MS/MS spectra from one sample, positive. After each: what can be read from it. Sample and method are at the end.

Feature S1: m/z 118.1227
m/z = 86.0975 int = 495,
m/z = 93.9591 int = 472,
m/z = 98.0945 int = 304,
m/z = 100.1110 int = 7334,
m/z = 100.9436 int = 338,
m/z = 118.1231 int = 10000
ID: Likely formula C6H15NO ([M+H]+, ion C6H16NO+). (p = 0.98). It comes off at 0.3 min.
Structure candidates for C6H15NO [M+H]+, most likely first: 0.37 N,N-Diethylethanolamine, CCN(CC)CCO; 0.03 2,2-dimethyl-1-(methylamino)propan-1-ol, CNC(O)C(C)(C)C; 0.03 6-aminohexan-2-ol, CC(O)CCCCN; 0.57 not listed
Peak formulas, by exact mass: m/z 86.0975 C5H12N+ (CH4O lost); m/z 100.1110 C6H14N+ (H2O lost); m/z 118.1231 precursor

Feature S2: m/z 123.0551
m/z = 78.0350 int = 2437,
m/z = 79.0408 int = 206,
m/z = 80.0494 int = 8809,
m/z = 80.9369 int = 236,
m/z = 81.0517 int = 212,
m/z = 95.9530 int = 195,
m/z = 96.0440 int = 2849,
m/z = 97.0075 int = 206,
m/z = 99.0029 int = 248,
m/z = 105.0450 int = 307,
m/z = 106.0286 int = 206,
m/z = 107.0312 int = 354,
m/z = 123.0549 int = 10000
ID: C6H6N2O, seen as [M+H]+; assigned to Nicotinamide, NC(=O)c1cccnc1. Class: Pyridines and derivatives. (p = 0.90). It comes off at 1.9 min.
Structure candidates for C6H6N2O [M+H]+, most likely first: 0.90 Nicotinamide, NC(=O)c1cccnc1; 0.10 not listed
Peak formulas, by exact mass: m/z 78.0350 C5H4N+ (CH3NO lost); m/z 80.0494 C5H6N+ (HNCO lost); m/z 96.0440 C5H6NO+ (HCN lost); m/z 123.0549 precursor

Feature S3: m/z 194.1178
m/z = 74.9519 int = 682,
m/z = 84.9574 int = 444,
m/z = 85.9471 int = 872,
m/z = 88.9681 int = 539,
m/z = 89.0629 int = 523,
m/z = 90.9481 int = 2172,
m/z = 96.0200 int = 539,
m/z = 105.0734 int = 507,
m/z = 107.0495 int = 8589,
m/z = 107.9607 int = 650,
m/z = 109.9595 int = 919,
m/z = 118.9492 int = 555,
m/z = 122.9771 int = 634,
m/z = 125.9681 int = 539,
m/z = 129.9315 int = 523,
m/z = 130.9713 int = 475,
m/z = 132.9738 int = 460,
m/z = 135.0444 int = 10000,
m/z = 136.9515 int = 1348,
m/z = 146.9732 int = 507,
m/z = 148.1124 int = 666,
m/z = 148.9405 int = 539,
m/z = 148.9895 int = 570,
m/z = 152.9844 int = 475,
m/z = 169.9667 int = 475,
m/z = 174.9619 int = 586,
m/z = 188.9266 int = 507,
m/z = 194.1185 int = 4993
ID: Composition C11H16NO2+; not identified further. (p = 1.00). It comes off at 2.2 min.
Peak formulas, by exact mass: m/z 107.0495 C7H7O+ (C4H9NO lost); m/z 135.0444 C8H7O2+ (C3H9N lost); m/z 148.1124 C10H14N+ (CH2O2 lost); m/z 194.1185 precursor

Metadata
Mass spectrometer: maXis
This injection: run type: blank
Title: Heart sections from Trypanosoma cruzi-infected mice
